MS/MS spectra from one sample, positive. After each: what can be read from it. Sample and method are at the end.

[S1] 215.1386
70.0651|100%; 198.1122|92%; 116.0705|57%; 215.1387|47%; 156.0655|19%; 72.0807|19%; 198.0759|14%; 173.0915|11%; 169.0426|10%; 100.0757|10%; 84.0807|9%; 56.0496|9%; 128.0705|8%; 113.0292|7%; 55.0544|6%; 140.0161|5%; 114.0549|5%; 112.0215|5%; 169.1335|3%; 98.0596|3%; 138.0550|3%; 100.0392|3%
Ion C10H19N2O3+, likely [M+H]+ of C10H18N2O3; structure open. Class: Carboxylic acids and derivatives. Estimated probability 0.98. Eluted at 65 s.
Ranked candidates for C10H18N2O3 [M+H]+: 1-(5-aminopentanoyl)pyrrolidine-2-carboxylic acid, NCCCCC(=O)N1CCCC1C(=O)O (in silico): 0.19 | none of these: 0.81
Assigned peaks: 55.0544: C4H7+ | 56.0496: C3H6N+ | 70.0651: C4H8N+ | 72.0807: C4H10N+ | 84.0807: C5H10N+ | 100.0757: C5H10NO+ | 114.0549: C5H8NO2+ | 116.0705: C5H10NO2+ | 128.0705: C6H10NO2+ | 156.0655: C7H10NO3+ | 173.0915: C7H13N2O3+ | 198.1122: C10H16NO3+ | 215.1387: C10H19N2O3+ precursor

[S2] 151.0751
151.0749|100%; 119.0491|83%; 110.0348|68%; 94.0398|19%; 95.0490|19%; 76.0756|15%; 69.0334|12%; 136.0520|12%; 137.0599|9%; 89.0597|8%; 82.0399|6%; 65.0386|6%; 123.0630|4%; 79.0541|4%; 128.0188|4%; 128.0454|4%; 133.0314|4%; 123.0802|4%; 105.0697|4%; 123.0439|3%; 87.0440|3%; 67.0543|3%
Ion formula C9H11O2+; adduct and structure open. Estimated probability 0.98. Eluted at 66 s.
Assigned peaks: 65.0386: C5H5+ | 69.0334: C4H5O+ | 79.0541: C6H7+ | 87.0440: C4H7O2+ | 95.0490: C6H7O+ | 105.0697: C8H9+ | 119.0491: C8H7O+ | 123.0439: C7H7O2+ | 123.0802: C8H11O+ | 136.0520: C8H8O2+• | 137.0599: C8H9O2+ | 151.0749: C9H11O2+ precursor

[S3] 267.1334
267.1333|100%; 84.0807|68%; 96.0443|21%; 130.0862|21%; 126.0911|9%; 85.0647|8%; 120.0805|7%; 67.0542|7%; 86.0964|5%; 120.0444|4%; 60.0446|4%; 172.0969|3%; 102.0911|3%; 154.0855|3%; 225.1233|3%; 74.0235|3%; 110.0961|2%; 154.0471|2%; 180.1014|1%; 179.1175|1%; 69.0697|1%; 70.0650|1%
Ion C13H19N2O4+, likely [M+H]+ of C13H18N2O4; structure open. Class: Carboxylic acids and derivatives. Estimated probability 0.72. Eluted at 66 s.
Ranked candidates for C13H18N2O4 [M+H]+: CC(=O)NC(CCCCn1ccc(=O)cc1)C(=O)O (in silico): 0.12 | CC(=O)NC(CCCC[n+]1cccc(O)c1)C(=O)[O-] (in silico): 0.03 | none of these: 0.85
Assigned peaks: 60.0446: C2H6NO+ | 67.0542: C5H7+ | 84.0807: C5H10N+ | 85.0647: C5H9O+ | 86.0964: C5H12N+ | 96.0443: C5H6NO+ | 102.0911: C5H12NO+ | 120.0444: C7H6NO+ | 120.0805: C8H10N+ | 126.0911: C7H12NO+ | 130.0862: C6H12NO2+ | 154.0855: C8H12NO2+ | 172.0969: C8H14NO3+ | 225.1233: C11H17N2O3+ | 267.1333: C13H19N2O4+ precursor

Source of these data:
Source: Mus musculus
Acquired on: Q Exactive
Sample metadata: material: feces; extract: 70% methanol; genotype: Baat knockout
Title: BAAT knockout mouse metabolome
